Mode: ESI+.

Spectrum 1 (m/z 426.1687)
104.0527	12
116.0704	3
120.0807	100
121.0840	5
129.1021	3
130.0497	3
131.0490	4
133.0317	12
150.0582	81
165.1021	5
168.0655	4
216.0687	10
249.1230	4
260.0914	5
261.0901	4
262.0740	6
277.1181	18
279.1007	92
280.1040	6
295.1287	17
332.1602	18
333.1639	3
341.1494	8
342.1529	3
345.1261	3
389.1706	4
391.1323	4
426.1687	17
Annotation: Ion C19H28N3O6S+, likely [M+H]+ of C19H27N3O6S; structure open. Likely class: Carboxylic acids and derivatives. (p = 0.98). Elutes at 2.2 min.
Ranked candidates for C19H27N3O6S [M+H]+: CSCCC(NC(=O)CCC(NC(=O)C(N)Cc1ccccc1)C(=O)O)C(=O)O (in silico), p=22%; Phe-Glu-Met, CSCCC(NC(=O)C(CCC(=O)O)NC(=O)C(N)Cc1ccccc1)C(=O)O, p=4%; something else, p=74%

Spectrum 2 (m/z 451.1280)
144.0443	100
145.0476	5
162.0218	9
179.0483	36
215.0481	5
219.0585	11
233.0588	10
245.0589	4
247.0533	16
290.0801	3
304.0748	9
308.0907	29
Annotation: Ion C19H23N4O7S+, likely [M+H]+ of C19H22N4O7S; structure open. Likely class: Carboxylic acids and derivatives. (p = 0.98). Elutes at 2.8 min.
Ranked candidates for C19H22N4O7S [M+H]+: NC(CCC(=O)NC(CSC(=O)c1c[nH]c2ccccc12)C(=O)NCC(=O)O)C(=O)O (in silico), p=12%; O=C(O)CNC(=O)C(CS)NC(=O)CCC(NC(=O)c1c[nH]c2ccccc12)C(=O)O (in silico), p=8%; something else, p=80%

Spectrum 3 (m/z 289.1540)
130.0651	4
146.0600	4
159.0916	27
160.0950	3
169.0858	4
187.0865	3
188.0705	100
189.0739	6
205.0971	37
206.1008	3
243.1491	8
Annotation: [M+H]+ of C16H20N2O3. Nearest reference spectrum Trp-C5:0, CCCCC(=O)NC(Cc1c[nH]c2ccccc12)C(=O)O; the fit is partial, so an isomer is as likely. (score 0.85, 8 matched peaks). Elutes at 4.4 min.

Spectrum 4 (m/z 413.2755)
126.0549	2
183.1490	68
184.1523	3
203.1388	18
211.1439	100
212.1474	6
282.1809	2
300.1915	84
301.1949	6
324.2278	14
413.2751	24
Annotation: Ion C20H37N4O5+, likely [M+H]+ of C20H36N4O5; structure open. Likely class: Polypeptides. (p = 0.98). Elutes at 2.5 min.

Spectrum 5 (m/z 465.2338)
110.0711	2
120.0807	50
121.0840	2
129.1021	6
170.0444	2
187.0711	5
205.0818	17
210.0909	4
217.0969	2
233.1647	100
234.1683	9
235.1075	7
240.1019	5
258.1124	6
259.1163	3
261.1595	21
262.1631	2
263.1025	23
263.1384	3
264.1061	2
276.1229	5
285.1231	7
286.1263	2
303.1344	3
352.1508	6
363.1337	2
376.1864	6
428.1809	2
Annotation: Ion C22H33N4O7+, likely [M+H]+ of C22H32N4O7; structure open. Likely class: Polypeptides. (p = 0.98). Elutes at 2.3 min.
Ranked candidates for C22H32N4O7 [M+H]+: CCC(C)C(N)C(=O)NC(Cc1ccccc1)C(=O)NC(CC(=O)O)C(=O)NC(C)C(=O)O (in silico), p=7%; CC(C)CC(N)C(=O)NC(Cc1ccccc1)C(=O)NC(CC(=O)O)C(=O)NC(C)C(=O)O (in silico), p=6%; something else, p=87%

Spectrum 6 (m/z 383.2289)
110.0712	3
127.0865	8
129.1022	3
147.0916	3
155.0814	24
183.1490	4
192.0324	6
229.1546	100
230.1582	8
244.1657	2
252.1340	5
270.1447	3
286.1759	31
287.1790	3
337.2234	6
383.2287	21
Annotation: Ion C18H31N4O5+, likely [M+H]+ of C18H30N4O5; structure open. Likely class: Polypeptides. (p = 0.98). Elutes at 1.8 min.
Ranked candidates for C18H30N4O5 [M+H]+: CCC(C)C(NC(=O)C1CCCN1C(=O)CNC(=O)C1CCCN1)C(=O)O (in silico), p=9%; CC(C)CC(NC(=O)C1CCCN1C(=O)CNC(=O)C1CCCN1)C(=O)O (in silico), p=5%; something else, p=86%

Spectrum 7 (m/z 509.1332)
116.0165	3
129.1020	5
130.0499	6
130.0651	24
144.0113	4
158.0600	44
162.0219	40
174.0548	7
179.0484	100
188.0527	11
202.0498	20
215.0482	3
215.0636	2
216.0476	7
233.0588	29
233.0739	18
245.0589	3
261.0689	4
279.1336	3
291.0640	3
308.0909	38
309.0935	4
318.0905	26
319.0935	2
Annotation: Ion C21H25N4O9S+, likely [M+H]+ of C21H24N4O9S; structure open. Likely class: Carboxylic acids and derivatives. (p = 0.99). Elutes at 1.6 min.

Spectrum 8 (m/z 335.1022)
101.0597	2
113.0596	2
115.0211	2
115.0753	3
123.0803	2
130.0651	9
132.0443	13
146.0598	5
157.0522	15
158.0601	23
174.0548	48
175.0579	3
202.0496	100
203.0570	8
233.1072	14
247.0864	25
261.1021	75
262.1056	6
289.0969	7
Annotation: Ion C19H15N2O4+, likely [M+H]+ of C19H14N2O4; structure open. (p = 0.95). Elutes at 3.9 min.
Ranked candidates for C19H14N2O4 [M+H]+: 3-[2-(1H-indol-3-yloxy)-2-oxoethyl]indole-3-carboxylic acid, O=C(CC1(C(=O)O)C=Nc2ccccc21)Oc1c[nH]c2ccccc12, p=10%; bis(1H-indol-3-yl) propanedioate, O=C(CC(=O)Oc1c[nH]c2ccccc12)Oc1c[nH]c2ccccc12, p=7%; something else, p=83%

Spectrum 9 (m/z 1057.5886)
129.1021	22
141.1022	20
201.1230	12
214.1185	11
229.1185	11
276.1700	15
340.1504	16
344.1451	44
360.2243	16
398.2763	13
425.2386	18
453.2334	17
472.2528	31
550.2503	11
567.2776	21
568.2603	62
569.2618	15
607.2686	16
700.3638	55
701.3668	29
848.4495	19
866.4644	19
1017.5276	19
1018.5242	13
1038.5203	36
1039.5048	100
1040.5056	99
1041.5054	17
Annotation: No confident match or formula. Elutes at 3.3 min.

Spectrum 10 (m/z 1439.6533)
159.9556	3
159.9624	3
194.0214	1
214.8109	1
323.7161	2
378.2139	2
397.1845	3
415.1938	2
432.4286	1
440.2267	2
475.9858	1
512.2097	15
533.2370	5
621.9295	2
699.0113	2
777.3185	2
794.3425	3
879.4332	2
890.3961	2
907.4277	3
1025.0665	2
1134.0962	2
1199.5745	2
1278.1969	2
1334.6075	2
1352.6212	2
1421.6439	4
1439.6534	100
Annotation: Unknown. Elutes at 3.2 min.

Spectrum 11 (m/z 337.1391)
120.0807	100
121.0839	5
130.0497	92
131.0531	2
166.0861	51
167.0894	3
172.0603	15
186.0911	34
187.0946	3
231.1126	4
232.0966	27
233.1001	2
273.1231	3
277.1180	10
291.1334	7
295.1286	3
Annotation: Ion C16H21N2O6+, likely [M+H]+ of C16H20N2O6; structure open. Likely class: Carboxylic acids and derivatives. (p = 0.97). Elutes at 2.5 min.
Ranked candidates for C16H20N2O6 [M+H]+: CC(=O)NC(CCC(=O)NC(Cc1ccccc1)C(=O)O)C(=O)O (in silico), p=19%; something else, p=81%

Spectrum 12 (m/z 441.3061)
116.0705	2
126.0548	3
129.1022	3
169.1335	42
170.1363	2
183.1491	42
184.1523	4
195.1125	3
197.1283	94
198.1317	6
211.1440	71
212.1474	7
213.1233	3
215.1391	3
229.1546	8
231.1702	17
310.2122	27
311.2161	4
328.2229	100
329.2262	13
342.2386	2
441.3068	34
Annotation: Ion C22H41N4O5+, likely [M+H]+ of C22H40N4O5; structure open. (p = 1.00). Elutes at 3.1 min.

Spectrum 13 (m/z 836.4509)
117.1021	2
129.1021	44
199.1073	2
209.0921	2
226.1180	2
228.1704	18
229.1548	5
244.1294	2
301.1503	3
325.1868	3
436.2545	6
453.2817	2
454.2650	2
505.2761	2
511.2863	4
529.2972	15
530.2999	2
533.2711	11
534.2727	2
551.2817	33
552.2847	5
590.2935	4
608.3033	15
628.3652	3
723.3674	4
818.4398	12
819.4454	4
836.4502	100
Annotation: No confident match or formula. Elutes at 2.7 min.

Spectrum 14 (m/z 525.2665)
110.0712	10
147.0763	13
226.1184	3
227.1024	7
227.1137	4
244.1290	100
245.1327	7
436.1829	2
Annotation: Composition C23H37N6O8+; not identified further. Likely class: Polypeptides. (p = 0.93). Elutes at 2.1 min.

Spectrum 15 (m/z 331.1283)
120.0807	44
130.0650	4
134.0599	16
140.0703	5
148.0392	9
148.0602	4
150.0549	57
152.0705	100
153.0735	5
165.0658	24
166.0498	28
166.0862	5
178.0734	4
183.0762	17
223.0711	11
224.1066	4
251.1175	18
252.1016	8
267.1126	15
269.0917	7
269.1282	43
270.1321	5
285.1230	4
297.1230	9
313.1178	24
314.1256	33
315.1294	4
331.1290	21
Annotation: Ion C17H19N2O5+, likely [M+H]+ of C17H18N2O5; structure open. (p = 0.83). Elutes at 2.6 min.

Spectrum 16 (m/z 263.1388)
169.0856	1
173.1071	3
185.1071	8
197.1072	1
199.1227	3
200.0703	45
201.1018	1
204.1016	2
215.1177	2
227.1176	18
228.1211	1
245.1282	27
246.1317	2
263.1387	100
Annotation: Best ion formula, uncertain: C14H19N2O3+. (p = 0.68). Elutes at 3.0 min.

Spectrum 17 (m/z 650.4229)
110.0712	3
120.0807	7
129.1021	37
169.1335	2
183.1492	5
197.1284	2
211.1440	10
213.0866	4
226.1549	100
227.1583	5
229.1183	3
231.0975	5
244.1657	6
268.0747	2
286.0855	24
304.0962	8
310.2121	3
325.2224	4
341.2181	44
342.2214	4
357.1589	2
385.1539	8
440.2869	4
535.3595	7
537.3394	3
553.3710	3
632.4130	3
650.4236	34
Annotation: Ion C32H56N7O7+, likely [M+H]+ of C32H55N7O7; structure open. Likely class: Polypeptides. (p = 0.97). Elutes at 2.3 min.

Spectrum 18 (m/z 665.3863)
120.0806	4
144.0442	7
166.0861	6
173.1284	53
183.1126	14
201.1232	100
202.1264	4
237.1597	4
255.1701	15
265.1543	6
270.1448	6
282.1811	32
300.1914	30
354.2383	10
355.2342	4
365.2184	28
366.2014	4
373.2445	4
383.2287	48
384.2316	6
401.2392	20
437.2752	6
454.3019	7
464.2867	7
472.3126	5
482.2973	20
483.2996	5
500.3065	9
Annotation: Ion C32H53N6O9+, likely [M+H]+ of C32H52N6O9; structure open. (p = 1.00). Elutes at 4.2 min.

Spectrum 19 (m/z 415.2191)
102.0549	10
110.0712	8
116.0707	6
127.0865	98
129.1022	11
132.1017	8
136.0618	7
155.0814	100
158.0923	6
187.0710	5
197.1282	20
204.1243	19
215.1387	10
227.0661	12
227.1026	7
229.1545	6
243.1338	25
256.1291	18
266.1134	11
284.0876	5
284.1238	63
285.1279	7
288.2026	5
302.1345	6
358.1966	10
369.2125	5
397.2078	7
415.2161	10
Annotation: Ion C18H31N4O7+, likely [M+H]+ of C18H30N4O7; structure open. Likely class: Polypeptides. (p = 0.99). Elutes at 1.8 min.

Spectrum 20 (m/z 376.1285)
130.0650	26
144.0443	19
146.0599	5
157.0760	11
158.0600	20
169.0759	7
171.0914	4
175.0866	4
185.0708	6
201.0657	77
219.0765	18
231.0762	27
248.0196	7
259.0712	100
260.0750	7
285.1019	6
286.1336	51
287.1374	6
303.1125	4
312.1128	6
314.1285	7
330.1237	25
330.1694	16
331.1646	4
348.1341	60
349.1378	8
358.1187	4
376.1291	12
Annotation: Ion C21H18N3O4+, likely [M+H]+ of C21H17N3O4; structure open. (p = 0.96). Elutes at 4.3 min.

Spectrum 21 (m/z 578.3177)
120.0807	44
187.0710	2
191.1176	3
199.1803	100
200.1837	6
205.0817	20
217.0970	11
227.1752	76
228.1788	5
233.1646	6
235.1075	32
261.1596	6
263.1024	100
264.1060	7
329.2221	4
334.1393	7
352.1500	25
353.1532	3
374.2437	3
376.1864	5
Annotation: Ion C28H44N5O8+, likely [M+H]+ of C28H43N5O8; structure open. (p = 1.00). Elutes at 3.1 min.

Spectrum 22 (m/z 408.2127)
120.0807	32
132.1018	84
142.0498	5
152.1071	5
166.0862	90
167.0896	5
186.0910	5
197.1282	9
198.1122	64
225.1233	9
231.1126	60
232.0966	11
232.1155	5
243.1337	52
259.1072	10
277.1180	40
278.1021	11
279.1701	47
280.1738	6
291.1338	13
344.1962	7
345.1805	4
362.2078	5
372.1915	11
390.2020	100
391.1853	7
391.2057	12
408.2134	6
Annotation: Ion C20H30N3O6+, likely [M+H]+ of C20H29N3O6; structure open. Likely class: Carboxylic acids and derivatives. (p = 1.00). Elutes at 3.2 min.
Ranked candidates for C20H29N3O6 [M+H]+: CC(C)CC(NC(=O)CCC(N)C(=O)NC(Cc1ccccc1)C(=O)O)C(=O)O (in silico), p=9%; CCC(C)C(NC(=O)CCC(N)C(=O)O)C(=O)NC(Cc1ccccc1)C(=O)O, p=6%; something else, p=85%

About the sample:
Organism or sample type: Streptomyces sp.
MS platform: Q Exactive
Time: 14 days
Method: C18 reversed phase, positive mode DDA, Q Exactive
Extract: methanol
Material: culture extract
Medium: ISP-2 agar
Study: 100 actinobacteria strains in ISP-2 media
